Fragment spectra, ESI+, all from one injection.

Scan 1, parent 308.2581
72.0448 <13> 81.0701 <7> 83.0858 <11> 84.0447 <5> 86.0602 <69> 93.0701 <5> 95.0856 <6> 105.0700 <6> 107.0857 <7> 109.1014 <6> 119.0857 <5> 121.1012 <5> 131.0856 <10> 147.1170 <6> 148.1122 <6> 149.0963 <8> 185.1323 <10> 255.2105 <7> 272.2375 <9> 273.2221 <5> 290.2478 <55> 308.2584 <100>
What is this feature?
The ion is C19H34NO2+. Estimated probability 0.97. tR 561 s.
Fragment ions: 72.0448: C3H6NO+; 81.0701: C6H9+; 83.0858: C6H11+; 84.0447: C4H6NO+; 86.0602: C4H8NO+; 93.0701: C7H9+; 95.0856: C7H11+; 105.0700: C8H9+; 107.0857: C8H11+; 109.1014: C8H13+; 119.0857: C9H11+; 121.1012: C9H13+; 131.0856: C10H11+; 147.1170: C11H15+; 148.1122: C10H14N+; 149.0963: C10H13O+; 255.2105: C19H27+ loss of 2 H2O + NH3; 272.2375: C19H30N+ loss of 2 H2O; 273.2221: C19H29O+ loss of H2O + NH3; 290.2478: C19H32NO+ loss of H2O; 308.2584: C19H34NO2+ precursor

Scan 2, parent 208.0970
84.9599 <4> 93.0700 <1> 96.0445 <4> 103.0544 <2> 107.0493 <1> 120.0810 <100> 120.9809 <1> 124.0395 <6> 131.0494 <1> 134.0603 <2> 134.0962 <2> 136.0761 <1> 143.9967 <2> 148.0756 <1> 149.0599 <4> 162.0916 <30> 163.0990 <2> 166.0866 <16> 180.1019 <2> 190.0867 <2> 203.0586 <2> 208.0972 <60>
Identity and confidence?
N-acetylphenylalanine, C11H13NO3, [M+H]+, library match (level 2). SMILES CC(=O)NC(Cc1ccccc1)C(=O)O. tR 561 s.
Fragment ions: 103.0544: C8H7+; 120.0810: C8H10N+ phenylalanine immonium; 131.0494: C9H7O+ loss of C2H7NO2; 149.0599: C9H9O2+ loss of C2H5NO; 162.0916: C10H12NO+ loss of CH2O2; 166.0866: C9H12NO2+ loss of C2H2O; 208.0972: C11H14NO3+ precursor

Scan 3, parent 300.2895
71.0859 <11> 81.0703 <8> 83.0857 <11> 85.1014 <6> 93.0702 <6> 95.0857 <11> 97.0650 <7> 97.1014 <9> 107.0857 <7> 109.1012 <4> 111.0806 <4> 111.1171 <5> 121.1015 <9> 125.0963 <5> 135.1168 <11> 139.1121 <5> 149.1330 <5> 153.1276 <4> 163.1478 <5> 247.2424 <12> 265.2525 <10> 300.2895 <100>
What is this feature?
The ion is C18H38NO2+. Estimated probability 1.00. tR 565 s.
Fragment ions: 71.0859: C5H11+; 81.0703: C6H9+; 83.0857: C6H11+; 85.1014: C6H13+; 93.0702: C7H9+; 95.0857: C7H11+; 97.0650: C6H9O+; 97.1014: C7H13+; 107.0857: C8H11+; 109.1012: C8H13+; 111.0806: C7H11O+; 111.1171: C8H15+; 121.1015: C9H13+; 125.0963: C8H13O+; 135.1168: C10H15+; 139.1121: C9H15O+; 149.1330: C11H17+; 153.1276: C10H17O+; 163.1478: C12H19+; 247.2424: C18H31+ loss of 2 H2O + NH3; 265.2525: C18H33O+ loss of H2O + NH3; 300.2895: C18H38NO2+ precursor

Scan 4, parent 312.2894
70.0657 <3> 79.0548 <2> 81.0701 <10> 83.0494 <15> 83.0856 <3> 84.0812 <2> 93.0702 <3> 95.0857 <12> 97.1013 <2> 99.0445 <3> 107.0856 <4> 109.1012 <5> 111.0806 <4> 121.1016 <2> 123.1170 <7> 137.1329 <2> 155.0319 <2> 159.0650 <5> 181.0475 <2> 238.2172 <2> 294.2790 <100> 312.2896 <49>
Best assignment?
The ion is C19H38NO2+. Estimated probability 0.99. tR 565 s.
Fragment ions: 81.0701: C6H9+; 83.0494: C5H7O+; 95.0857: C7H11+; 109.1012: C8H13+; 111.0806: C7H11O+; 123.1170: C9H15+; 294.2790: C19H36NO+ loss of H2O; 312.2896: C19H38NO2+ precursor

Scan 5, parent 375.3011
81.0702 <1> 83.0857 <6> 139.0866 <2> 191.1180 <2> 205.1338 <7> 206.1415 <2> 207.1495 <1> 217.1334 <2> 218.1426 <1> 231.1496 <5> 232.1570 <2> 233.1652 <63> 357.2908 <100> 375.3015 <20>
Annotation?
Likely formula C23H38N2O2 ([M+H]+, ion C23H39N2O2+). Estimated probability 0.92. tR 567 s.
Fragment ions: 83.0857: C6H11+; 205.1338: C12H17N2O+; 231.1496: C14H19N2O+; 233.1652: C14H21N2O+; 357.2908: C23H37N2O+ loss of H2O; 375.3015: C23H39N2O2+ precursor

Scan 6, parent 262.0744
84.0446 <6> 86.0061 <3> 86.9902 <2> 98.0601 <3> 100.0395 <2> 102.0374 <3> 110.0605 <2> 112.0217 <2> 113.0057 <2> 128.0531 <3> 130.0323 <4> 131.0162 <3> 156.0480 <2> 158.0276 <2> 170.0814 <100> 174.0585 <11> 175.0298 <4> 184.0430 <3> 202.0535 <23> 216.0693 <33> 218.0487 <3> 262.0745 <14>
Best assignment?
The ion is C10H16NO5S+. Estimated probability 0.97. tR 568 s.
Structure candidates for C10H17NO6S [M+H-H2O]+, most likely first: O=C(O)CCCC(NC(CCS)C(=O)O)C(=O)O, p=0.06; CSCCC(NC(CCC(=O)O)C(=O)O)C(=O)O, p=0.04; none of these, p=0.90
Fragment ions: 84.0446: C4H6NO+; 170.0814: C8H12NO3+ loss of C2H4O2S; 174.0585: C7H12NO2S+ loss of C3H4O3; 202.0535: C8H12NO3S+ loss of C2H4O2; 216.0693: C9H14NO3S+ loss of CH2O2; 262.0745: C10H16NO5S+ precursor

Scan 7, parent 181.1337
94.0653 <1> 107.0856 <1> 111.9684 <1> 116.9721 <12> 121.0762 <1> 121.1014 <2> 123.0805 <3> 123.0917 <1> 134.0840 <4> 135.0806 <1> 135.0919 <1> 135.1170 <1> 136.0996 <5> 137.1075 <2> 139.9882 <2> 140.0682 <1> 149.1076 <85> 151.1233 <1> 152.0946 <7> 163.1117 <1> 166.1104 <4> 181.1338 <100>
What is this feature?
Likely formula C10H16N2O ([M+H]+, ion C10H17N2O+). Estimated probability 0.93. tR 569 s.
Fragment ions: 149.1076: C9H13N2+ loss of CH4O; 181.1338: C10H17N2O+ precursor

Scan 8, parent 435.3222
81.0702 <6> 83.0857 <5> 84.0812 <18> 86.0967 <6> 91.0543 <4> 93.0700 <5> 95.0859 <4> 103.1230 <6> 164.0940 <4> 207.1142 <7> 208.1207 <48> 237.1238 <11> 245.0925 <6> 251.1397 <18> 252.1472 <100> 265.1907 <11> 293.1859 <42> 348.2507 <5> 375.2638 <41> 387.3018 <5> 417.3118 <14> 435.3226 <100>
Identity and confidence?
Tentative composition C25H43N2O4+. Estimated probability 0.60. tR 574 s.
Fragment ions: 81.0702: C6H9+; 83.0857: C6H11+; 84.0812: C5H10N+; 86.0967: C5H12N+; 91.0543: C7H7+; 93.0700: C7H9+; 95.0859: C7H11+; 103.1230: C5H15N2+; 208.1207: C11H16N2O2+•; 237.1238: C12H17N2O3+; 251.1397: C13H19N2O3+; 252.1472: C13H20N2O3+•; 265.1907: C15H25N2O2+; 293.1859: C16H25N2O3+; 375.2638: C22H35N2O3+ loss of C3H8O; 387.3018: C24H39N2O2+ loss of CH4O2; 417.3118: C25H41N2O3+ loss of H2O; 435.3226: C25H43N2O4+ precursor

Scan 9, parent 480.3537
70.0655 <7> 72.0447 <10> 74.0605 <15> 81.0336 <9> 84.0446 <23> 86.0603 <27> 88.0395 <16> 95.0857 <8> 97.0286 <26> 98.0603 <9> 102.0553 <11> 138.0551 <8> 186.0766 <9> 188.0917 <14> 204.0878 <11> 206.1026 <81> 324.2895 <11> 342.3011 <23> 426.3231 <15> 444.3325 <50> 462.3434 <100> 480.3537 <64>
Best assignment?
The ion is C24H50NO8+. Estimated probability 0.98. tR 583 s.
Fragment ions: 70.0655: C4H8N+; 72.0447: C3H6NO+; 74.0605: C3H8NO+; 81.0336: C5H5O+; 84.0446: C4H6NO+; 86.0603: C4H8NO+; 88.0395: C3H6NO2+; 95.0857: C7H11+; 97.0286: C5H5O2+; 98.0603: C5H8NO+; 102.0553: C4H8NO2+; 138.0551: C7H8NO2+; 186.0766: C8H12NO4+; 188.0917: C8H14NO4+; 204.0878: C8H14NO5+; 206.1026: C8H16NO5+; 342.3011: C20H40NO3+; 426.3231: C24H44NO5+ loss of 3 H2O; 444.3325: C24H46NO6+ loss of 2 H2O; 462.3434: C24H48NO7+ loss of H2O; 480.3537: C24H50NO8+ precursor

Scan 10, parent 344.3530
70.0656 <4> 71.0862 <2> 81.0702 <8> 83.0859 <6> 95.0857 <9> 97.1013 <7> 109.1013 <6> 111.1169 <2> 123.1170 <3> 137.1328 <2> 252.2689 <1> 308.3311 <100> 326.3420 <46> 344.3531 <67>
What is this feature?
Likely formula C21H45NO2 ([M+H]+, ion C21H46NO2+). Estimated probability 0.99. tR 588 s.
Fragment ions: 70.0656: C4H8N+; 81.0702: C6H9+; 83.0859: C6H11+; 95.0857: C7H11+; 97.1013: C7H13+; 109.1013: C8H13+; 308.3311: C21H42N+ loss of 2 H2O; 326.3420: C21H44NO+ loss of H2O; 344.3531: C21H46NO2+ precursor

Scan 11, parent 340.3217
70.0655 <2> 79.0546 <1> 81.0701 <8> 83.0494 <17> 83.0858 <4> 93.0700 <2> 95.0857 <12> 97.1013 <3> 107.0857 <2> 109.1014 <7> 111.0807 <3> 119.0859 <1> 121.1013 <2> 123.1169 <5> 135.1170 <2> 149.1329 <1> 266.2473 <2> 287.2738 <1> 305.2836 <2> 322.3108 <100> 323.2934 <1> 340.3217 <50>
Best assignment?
Likely formula C21H41NO2 ([M+H]+, ion C21H42NO2+). Estimated probability 0.91. tR 589 s.
Fragment ions: 81.0701: C6H9+; 83.0494: C5H7O+; 95.0857: C7H11+; 109.1014: C8H13+; 123.1169: C9H15+; 322.3108: C21H40NO+ loss of H2O; 340.3217: C21H42NO2+ precursor

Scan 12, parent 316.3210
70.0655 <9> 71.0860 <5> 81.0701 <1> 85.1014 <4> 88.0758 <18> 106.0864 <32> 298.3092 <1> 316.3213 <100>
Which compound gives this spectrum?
The ion is C19H42NO2+. Estimated probability 1.00. tR 597 s.
Fragment ions: 71.0860: C5H11+; 85.1014: C6H13+; 316.3213: C19H42NO2+ precursor

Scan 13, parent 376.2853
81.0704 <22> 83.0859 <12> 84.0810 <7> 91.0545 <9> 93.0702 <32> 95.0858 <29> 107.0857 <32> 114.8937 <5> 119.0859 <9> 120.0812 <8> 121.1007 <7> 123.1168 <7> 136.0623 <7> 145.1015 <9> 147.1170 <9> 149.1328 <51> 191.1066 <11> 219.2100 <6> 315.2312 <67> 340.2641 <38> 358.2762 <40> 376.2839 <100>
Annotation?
The ion is C23H38NO3+. Estimated probability 0.97. tR 599 s.
Fragment ions: 81.0704: C6H9+; 83.0859: C6H11+; 84.0810: C5H10N+; 91.0545: C7H7+; 93.0702: C7H9+; 95.0858: C7H11+; 107.0857: C8H11+; 119.0859: C9H11+; 120.0812: C8H10N+; 121.1007: C9H13+; 123.1168: C9H15+; 145.1015: C11H13+; 147.1170: C11H15+; 149.1328: C11H17+; 191.1066: C12H15O2+; 315.2312: C21H31O2+ loss of C2H7NO; 340.2641: C23H34NO+ loss of 2 H2O; 358.2762: C23H36NO2+ loss of H2O; 376.2839: C23H38NO3+ precursor

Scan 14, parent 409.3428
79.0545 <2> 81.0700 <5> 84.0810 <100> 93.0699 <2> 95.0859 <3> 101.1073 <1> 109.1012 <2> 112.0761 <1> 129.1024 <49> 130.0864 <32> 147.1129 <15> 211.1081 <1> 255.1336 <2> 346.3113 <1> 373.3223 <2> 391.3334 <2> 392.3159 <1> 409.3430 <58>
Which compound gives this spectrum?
[M+H]+ of FA 18:2 amide of lysine, C24H44N2O3; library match, given at the level the spectrum supports. tR 605 s.
Fragment ions: 79.0545: C6H7+; 81.0700: C6H9+; 84.0810: C5H10N+; 93.0699: C7H9+; 95.0859: C7H11+; 101.1073: C5H13N2+; 109.1012: C8H13+; 112.0761: C6H10NO+; 129.1024: C6H13N2O+; 130.0864: C6H12NO2+; 147.1129: C6H15N2O2+; 346.3113: C23H40NO+ loss of CH5NO2; 373.3223: C24H41N2O+ loss of 2 H2O; 391.3334: C24H43N2O2+ loss of H2O; 392.3159: C24H42NO3+ loss of NH3; 409.3430: C24H45N2O3+ precursor

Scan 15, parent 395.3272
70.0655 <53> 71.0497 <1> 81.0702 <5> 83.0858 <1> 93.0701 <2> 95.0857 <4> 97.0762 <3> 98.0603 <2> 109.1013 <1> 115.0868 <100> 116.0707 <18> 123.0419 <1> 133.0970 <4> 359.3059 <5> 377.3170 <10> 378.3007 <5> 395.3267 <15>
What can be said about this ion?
Likely formula C23H42N2O3 ([M+H]+, ion C23H43N2O3+). Class: Carboxylic acids and derivatives. Estimated probability 0.98. tR 605 s.
Fragment ions: 70.0655: C4H8N+; 81.0702: C6H9+; 115.0868: C5H11N2O+; 116.0707: C5H10NO2+; 133.0970: C5H13N2O2+; 359.3059: C23H39N2O+ loss of 2 H2O; 377.3170: C23H41N2O2+ loss of H2O; 378.3007: C23H40NO3+ loss of NH3; 395.3267: C23H43N2O3+ precursor

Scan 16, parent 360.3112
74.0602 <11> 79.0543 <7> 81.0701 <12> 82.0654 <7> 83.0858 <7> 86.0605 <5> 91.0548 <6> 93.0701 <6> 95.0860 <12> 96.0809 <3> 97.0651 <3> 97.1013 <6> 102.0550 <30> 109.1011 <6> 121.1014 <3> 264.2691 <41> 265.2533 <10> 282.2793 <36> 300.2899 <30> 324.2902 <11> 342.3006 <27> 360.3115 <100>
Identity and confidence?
Likely formula C20H41NO4 ([M+H]+, ion C20H42NO4+). Estimated probability 0.96. tR 609 s.
Structure candidates for C20H41NO4 [M+H]+, most likely first: [(2S,3S,4R)-2-amino-3,4-dihydroxyoctadecyl] acetate, CCCCCCCCCCCCCCC(O)C(O)C(N)COC(C)=O, p=0.28; none of these, p=0.72
Fragment ions: 74.0602: C3H8NO+; 79.0543: C6H7+; 81.0701: C6H9+; 82.0654: C5H8N+; 83.0858: C6H11+; 86.0605: C4H8NO+; 91.0548: C7H7+; 93.0701: C7H9+; 95.0860: C7H11+; 96.0809: C6H10N+; 97.0651: C6H9O+; 97.1013: C7H13+; 102.0550: C4H8NO2+; 109.1011: C8H13+; 121.1014: C9H13+; 264.2691: C18H34N+ loss of C2H8O4; 265.2533: C18H33O+ loss of C2H9NO3; 282.2793: C18H36NO+ loss of C2H6O3; 300.2899: C18H38NO2+ loss of C2H4O2; 324.2902: C20H38NO2+ loss of 2 H2O; 342.3006: C20H40NO3+ loss of H2O; 360.3115: C20H42NO4+ precursor

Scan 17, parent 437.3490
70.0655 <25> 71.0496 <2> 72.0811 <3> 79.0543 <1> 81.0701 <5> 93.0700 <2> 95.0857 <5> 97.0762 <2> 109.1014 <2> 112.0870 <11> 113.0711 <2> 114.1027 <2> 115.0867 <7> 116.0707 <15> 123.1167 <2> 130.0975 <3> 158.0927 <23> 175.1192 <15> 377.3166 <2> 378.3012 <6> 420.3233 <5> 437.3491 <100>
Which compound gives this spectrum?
Likely formula C24H44N4O3 ([M+H]+, ion C24H45N4O3+). Class: Carboxylic acids and derivatives. Estimated probability 0.99. tR 611 s.
Fragment ions: 70.0655: C4H8N+; 71.0496: C4H7O+; 72.0811: C4H10N+; 79.0543: C6H7+; 81.0701: C6H9+; 93.0700: C7H9+; 95.0857: C7H11+; 97.0762: C5H9N2+; 109.1014: C8H13+; 112.0870: C5H10N3+; 113.0711: C5H9N2O+; 114.1027: C5H12N3+; 115.0867: C5H11N2O+; 116.0707: C5H10NO2+; 123.1167: C9H15+; 130.0975: C5H12N3O+; 158.0927: C6H12N3O2+; 175.1192: C6H15N4O2+; 377.3166: C23H41N2O2+ loss of CH4N2O; 378.3012: C23H40NO3+ loss of CH5N3; 420.3233: C24H42N3O3+ loss of NH3; 437.3491: C24H45N4O3+ precursor

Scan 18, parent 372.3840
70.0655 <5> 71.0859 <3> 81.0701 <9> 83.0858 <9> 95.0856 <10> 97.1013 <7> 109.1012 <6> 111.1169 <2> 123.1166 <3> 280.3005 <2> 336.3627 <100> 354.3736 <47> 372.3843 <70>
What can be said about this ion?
Likely formula C23H49NO2 ([M+H]+, ion C23H50NO2+). Estimated probability 0.99. tR 619 s.
Fragment ions: 70.0655: C4H8N+; 81.0701: C6H9+; 83.0858: C6H11+; 95.0856: C7H11+; 97.1013: C7H13+; 109.1012: C8H13+; 336.3627: C23H46N+ loss of 2 H2O; 354.3736: C23H48NO+ loss of H2O; 372.3843: C23H50NO2+ precursor

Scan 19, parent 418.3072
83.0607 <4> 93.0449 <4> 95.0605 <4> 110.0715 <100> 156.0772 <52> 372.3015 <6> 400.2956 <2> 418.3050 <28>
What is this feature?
Likely formula C24H39N3O3 ([M+H]+, ion C24H40N3O3+). Class: Carboxylic acids and derivatives. Estimated probability 0.99. tR 620 s.
Fragment ions: 95.0605: C5H7N2+; 110.0715: C5H8N3+; 156.0772: C6H10N3O2+; 372.3015: C23H38N3O+ loss of CH2O2; 418.3050: C24H40N3O3+ precursor

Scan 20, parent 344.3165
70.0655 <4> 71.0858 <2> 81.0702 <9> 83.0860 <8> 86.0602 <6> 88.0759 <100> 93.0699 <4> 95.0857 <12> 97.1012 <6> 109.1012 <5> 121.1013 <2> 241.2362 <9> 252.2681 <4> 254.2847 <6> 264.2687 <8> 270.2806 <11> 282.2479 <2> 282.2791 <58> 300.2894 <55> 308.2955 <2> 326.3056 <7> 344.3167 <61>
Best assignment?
The ion is C20H42NO3+. Estimated probability 0.99. tR 624 s.
Fragment ions: 70.0655: C4H8N+; 81.0702: C6H9+; 83.0860: C6H11+; 86.0602: C4H8NO+; 88.0759: C4H10NO+; 93.0699: C7H9+; 95.0857: C7H11+; 97.1012: C7H13+; 109.1012: C8H13+; 252.2681: C17H34N+ loss of C3H8O3; 254.2847: C17H36N+ loss of C3H6O3; 264.2687: C18H34N+ loss of C2H8O3; 270.2806: C17H36NO+ loss of C3H6O2; 282.2791: C18H36NO+ loss of C2H6O2; 300.2894: C18H38NO2+ loss of C2H4O; 326.3056: C20H40NO2+ loss of H2O; 344.3167: C20H42NO3+ precursor

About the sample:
Organism or sample type: Penicillium
Acquired on: Q Exactive
Time: 24 h
Method: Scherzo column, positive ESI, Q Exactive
Material: fungal Mycelia
Extract: methanol-water (1:1)
Title: Tomato Endophyte Positive Mode
